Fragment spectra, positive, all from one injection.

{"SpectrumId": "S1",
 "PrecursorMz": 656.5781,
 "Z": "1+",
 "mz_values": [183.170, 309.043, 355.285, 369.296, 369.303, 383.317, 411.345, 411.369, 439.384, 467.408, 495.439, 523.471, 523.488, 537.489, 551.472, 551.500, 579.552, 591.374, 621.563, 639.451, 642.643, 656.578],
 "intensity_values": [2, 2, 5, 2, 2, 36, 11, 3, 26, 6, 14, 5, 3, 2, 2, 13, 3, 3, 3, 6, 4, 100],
 "assignment": ["", "", "C21H39O4+", "", "", "C23H43O4+", "C25H47O4+", "", "", "C29H55O4+", "C31H59O4+", "C33H63O4+", "C37H63O+", "C34H65O4+", "", "", "", "", "", "", "", "precursor"]}
Call: Level 3: TG 36:0 | C39H74O6 | [M+NH4]+. Retention time: 8.8 min.

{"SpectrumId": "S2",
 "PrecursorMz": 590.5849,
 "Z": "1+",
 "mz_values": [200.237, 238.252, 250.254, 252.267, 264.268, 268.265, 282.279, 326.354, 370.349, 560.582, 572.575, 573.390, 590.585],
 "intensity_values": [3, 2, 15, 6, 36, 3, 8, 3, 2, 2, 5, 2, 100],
 "assignment": ["C13H30N+", "", "C17H32N+", "", "C18H34N+", "C17H34NO+", "C18H36NO+", "", "", "", "C39H74NO+", "", "precursor"]}
Call: Composition C39H76NO2+; not identified further. Class: Sphingolipids. Retention time: 8.3 min.

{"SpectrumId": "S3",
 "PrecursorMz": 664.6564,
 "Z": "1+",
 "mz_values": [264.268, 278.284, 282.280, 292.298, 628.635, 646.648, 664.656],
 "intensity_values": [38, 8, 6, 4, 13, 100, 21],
 "assignment": ["C18H34N+", "C19H36N+", "C18H36NO+", "C20H38N+", "", "C43H84NO2+", "precursor"]}
Call: Cer 18:1;O2/25:0, C43H85NO3, [M+H]+; ceramide by its class-specific fragments. Retention time: 9.1 min.

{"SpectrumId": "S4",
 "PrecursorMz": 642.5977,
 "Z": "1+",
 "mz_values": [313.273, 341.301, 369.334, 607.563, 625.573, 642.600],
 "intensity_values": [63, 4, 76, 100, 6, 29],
 "assignment": ["C19H37O3+", "", "", "C39H75O4+", "C39H77O5+", "precursor"]}
Call: Head-group and chain ions give diacylglycerol: DG 16:0_20:0, C39H76O5, [M+NH4]+. The spectrum gives chain length, not branching or attachment site. Retention time: 8.5 min.

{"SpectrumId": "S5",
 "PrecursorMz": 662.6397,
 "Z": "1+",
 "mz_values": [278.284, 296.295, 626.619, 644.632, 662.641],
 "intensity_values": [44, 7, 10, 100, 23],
 "assignment": ["C19H36N+", "C19H38NO+", "", "C43H82NO2+", "precursor"]}
Call: Composition C43H84NO3+; not identified further. Class: Sphingolipids. Retention time: 8.6 min.

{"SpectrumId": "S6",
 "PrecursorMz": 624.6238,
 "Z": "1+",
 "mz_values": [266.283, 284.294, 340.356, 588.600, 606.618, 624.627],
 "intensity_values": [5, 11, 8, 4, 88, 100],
 "assignment": ["", "C18H38NO+", "C22H46NO+", "", "C40H80NO2+", "precursor"]}
Call: C40H81NO3, seen as [M+H]+: Cer 40:0;O2. Belongs to ceramide. Retention time: 8.6 min.

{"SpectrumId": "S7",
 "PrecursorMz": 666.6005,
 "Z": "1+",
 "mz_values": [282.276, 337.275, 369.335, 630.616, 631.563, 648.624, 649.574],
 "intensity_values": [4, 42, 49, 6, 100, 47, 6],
 "assignment": ["", "C21H37O3+", "C23H45O3+", "", "C41H75O4+", "", "C41H77O5+"]}
Call: Lipid: DG 18:2_20:0 (C41H76O5, [M+NH4]+). Chain lengths come from the fragments; sn-positions and double-bond positions are open. Retention time: 8.3 min.

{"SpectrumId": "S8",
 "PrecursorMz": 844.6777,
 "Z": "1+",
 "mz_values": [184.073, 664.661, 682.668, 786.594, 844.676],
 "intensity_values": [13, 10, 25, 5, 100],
 "assignment": ["C5H15NO4P+", "C43H86NO3+", "C43H88NO4+", "", "precursor"]}
Call: Fragments are those of a phosphatidylcholine. Mass fits PC 40:1, C48H94NO8P, as [M+H]+. Retention time: 8.4 min.

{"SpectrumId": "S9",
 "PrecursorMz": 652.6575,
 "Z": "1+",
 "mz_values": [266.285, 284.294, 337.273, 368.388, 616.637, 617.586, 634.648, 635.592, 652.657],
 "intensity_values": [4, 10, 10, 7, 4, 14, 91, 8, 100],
 "assignment": ["C18H36N+", "C18H38NO+", "", "C24H50NO+", "C42H82NO+", "", "C42H84NO2+", "", "precursor"]}
Call: Tentative: Cer 42:0;O2 (C42H85NO3, [M+H]+). Only the total of carbons and double bonds is known. Compound class: ceramide. Retention time: 9.1 min.

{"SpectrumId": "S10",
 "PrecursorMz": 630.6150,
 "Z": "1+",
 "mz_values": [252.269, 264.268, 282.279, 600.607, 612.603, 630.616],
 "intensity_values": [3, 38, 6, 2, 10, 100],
 "assignment": ["C17H34N+", "C18H34N+", "C18H36NO+", "C41H78NO+", "", "precursor"]}
Call: Composition C42H80NO2+; not identified further. Class: Sphingolipids. Retention time: 8.5 min.

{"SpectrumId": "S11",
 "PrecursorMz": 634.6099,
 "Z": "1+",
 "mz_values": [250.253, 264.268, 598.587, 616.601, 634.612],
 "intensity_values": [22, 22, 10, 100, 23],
 "assignment": ["C17H32N+", "C18H34N+", "", "C41H78NO2+", "precursor"]}
Call: Composition C41H80NO3+; not identified further. Class: Sphingolipids. Retention time: 8.3 min.

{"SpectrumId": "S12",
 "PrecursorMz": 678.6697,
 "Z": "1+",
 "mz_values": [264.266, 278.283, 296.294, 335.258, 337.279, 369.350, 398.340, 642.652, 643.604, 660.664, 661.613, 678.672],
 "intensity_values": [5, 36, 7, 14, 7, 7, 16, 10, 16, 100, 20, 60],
 "assignment": ["", "C19H36N+", "C19H38NO+", "", "", "C27H45+", "", "C44H84NO+", "", "C44H86NO2+", "", "precursor"]}
Call: C44H88NO3+; most likely C44H87NO3 as [M+H]+. No structure assigned. Class: Sphingolipids. Retention time: 9.2 min.

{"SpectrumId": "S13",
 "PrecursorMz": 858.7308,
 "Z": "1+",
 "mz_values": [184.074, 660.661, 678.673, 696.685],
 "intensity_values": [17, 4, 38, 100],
 "assignment": ["C9H12O4+•", "", "C44H88NO3+", "C44H90NO4+"]}
Call: C50H100NO9+; most likely C50H99NO9 as [M+H]+. No structure assigned. Class: Sphingolipids. Retention time: 8.6 min.

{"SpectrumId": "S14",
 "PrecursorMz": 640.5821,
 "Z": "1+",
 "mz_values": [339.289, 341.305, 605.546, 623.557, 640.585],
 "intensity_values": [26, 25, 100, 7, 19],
 "assignment": ["C21H39O3+", "C21H41O3+", "", "", "precursor"]}
Call: [M+NH4]+ of DG 18:0_18:1, C39H74O5 (rule-based lipid annotation). Chain lengths come from the fragments; sn-positions and double-bond positions are open. Retention time: 8.5 min.

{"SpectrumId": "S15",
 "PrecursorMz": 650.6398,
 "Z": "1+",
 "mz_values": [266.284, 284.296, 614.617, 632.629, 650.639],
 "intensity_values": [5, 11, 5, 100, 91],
 "assignment": ["C18H36N+", "C18H38NO+", "", "", "precursor"]}
Call: C42H83NO3, seen as [M+H]+: Cer 42:1;O2. Belongs to ceramide. Retention time: 8.7 min.

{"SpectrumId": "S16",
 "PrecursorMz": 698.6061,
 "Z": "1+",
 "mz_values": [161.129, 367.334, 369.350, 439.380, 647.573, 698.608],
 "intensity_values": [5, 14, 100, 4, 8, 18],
 "assignment": ["", "", "C27H45+", "C27H51O4+", "", "precursor"]}
Call: C45H80NO4+; most likely C45H76O4 as [M+NH4]+. No structure assigned. Class: Steroids and steroid derivatives. Retention time: 9.3 min.

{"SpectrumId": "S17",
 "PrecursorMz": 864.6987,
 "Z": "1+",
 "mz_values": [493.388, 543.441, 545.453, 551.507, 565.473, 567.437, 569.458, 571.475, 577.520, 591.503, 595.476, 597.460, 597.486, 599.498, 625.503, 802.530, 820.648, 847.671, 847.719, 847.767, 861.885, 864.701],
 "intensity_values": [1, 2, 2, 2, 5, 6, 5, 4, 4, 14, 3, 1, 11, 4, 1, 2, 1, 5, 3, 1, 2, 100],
 "assignment": ["C30H53O5+", "C35H59O4+", "", "", "C34H63NO5+•", "", "C37H61O4+", "", "C37H69O4+", "", "C39H63O4+", "", "C39H65O4+", "", "", "", "C52H86NO6+", "", "", "", "", "precursor"]}
Call: Precursor ion composition C55H94NO6+; no structure assigned. Retention time: 9.5 min.

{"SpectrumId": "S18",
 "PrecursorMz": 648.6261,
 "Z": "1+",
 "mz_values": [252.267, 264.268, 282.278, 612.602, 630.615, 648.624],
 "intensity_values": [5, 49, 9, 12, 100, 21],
 "assignment": ["C17H34N+", "C18H34N+", "C18H36NO+", "", "", "precursor"]}
Call: [M+H]+ of Cer 18:1;O2/24:1, C42H81NO3 (rule-based lipid annotation). Double-bond positions are not determined. Retention time: 8.4 min.

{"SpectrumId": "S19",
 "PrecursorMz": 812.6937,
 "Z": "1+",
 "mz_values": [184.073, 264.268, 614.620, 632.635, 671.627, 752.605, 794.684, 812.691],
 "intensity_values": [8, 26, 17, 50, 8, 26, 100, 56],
 "assignment": ["", "C18H34N+", "", "C42H82NO2+", "", "", "C48H92NO7+", "precursor"]}
Call: Tentative: HexCer 18:1;O2/24:0 (C48H93NO8, [M+H]+). Double-bond positions are not determined. Belongs to hexosylceramide. Retention time: 8.5 min.

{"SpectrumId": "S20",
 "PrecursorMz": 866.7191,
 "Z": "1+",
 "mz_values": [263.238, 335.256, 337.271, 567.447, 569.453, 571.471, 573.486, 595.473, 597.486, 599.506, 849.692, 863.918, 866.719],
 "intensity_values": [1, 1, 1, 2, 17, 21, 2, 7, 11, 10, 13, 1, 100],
 "assignment": ["C18H31O+", "C21H35O3+", "", "", "", "C37H63O4+", "C37H65O4+", "C39H63O4+", "C39H65O4+", "C39H67O4+", "C55H93O6+", "", "precursor"]}
Call: Lipid: TG 52:7 (C55H92O6, [M+NH4]+). Retention time: 9.7 min.

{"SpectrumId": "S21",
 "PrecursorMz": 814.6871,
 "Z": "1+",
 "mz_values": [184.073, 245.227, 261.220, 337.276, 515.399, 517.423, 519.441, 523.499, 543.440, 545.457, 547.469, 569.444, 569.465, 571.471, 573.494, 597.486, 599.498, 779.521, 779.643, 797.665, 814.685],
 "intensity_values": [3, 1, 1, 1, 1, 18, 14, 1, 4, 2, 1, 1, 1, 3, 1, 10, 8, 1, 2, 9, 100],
 "assignment": ["", "C18H29+", "C18H29O+", "C21H37O3+", "", "C33H57O4+", "C33H59O4+", "", "C35H59O4+", "C35H61O4+", "", "", "", "C37H63O4+", "", "C39H65O4+", "", "", "", "C51H89O6+", "precursor"]}
Call: Lipid: TG 48:5 (C51H88O6, [M+NH4]+). Retention time: 9.5 min.

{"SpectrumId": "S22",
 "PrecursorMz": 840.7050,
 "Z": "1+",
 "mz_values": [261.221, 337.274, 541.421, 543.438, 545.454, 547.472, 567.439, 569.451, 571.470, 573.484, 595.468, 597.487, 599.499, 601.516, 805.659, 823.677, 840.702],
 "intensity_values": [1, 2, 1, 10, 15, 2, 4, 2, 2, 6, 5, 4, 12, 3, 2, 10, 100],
 "assignment": ["C18H29O+", "C21H37O3+", "", "C35H59O4+", "C35H61O4+", "C35H63O4+", "C37H59O4+", "", "C37H63O4+", "", "", "C39H65O4+", "", "C39H69O4+", "", "C53H91O6+", "precursor"]}
Call: Lipid: TG 50:6 (C53H90O6, [M+NH4]+). Retention time: 9.6 min.

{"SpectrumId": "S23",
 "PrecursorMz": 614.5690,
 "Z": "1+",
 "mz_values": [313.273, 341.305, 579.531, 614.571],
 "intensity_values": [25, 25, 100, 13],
 "assignment": ["C19H37O3+", "C21H41O3+", "", "precursor"]}
Call: [M+NH4]+ of DG 16:0_18:0, C37H72O5 (rule-based lipid annotation). Retention time: 8.4 min.

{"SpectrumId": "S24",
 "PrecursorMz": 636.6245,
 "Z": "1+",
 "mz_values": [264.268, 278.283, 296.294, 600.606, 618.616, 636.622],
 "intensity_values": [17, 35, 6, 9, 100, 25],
 "assignment": ["C18H34N+", "C19H36N+", "C19H38NO+", "C41H78NO+", "C41H80NO2+", "precursor"]}
Call: C41H82NO3+; most likely C41H81NO3 as [M+H]+. No structure assigned. Class: Sphingolipids. Retention time: 8.6 min.

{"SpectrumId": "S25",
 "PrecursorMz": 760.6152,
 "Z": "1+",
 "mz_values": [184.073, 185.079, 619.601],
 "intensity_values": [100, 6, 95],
 "assignment": ["C5H15NO4P+", "", "C41H79O3+"]}
Call: Composition C43H87NO7P+; not identified further. Class: Glycerophospholipids. Retention time: 8.4 min.

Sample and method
Run type: pooled QC
Study: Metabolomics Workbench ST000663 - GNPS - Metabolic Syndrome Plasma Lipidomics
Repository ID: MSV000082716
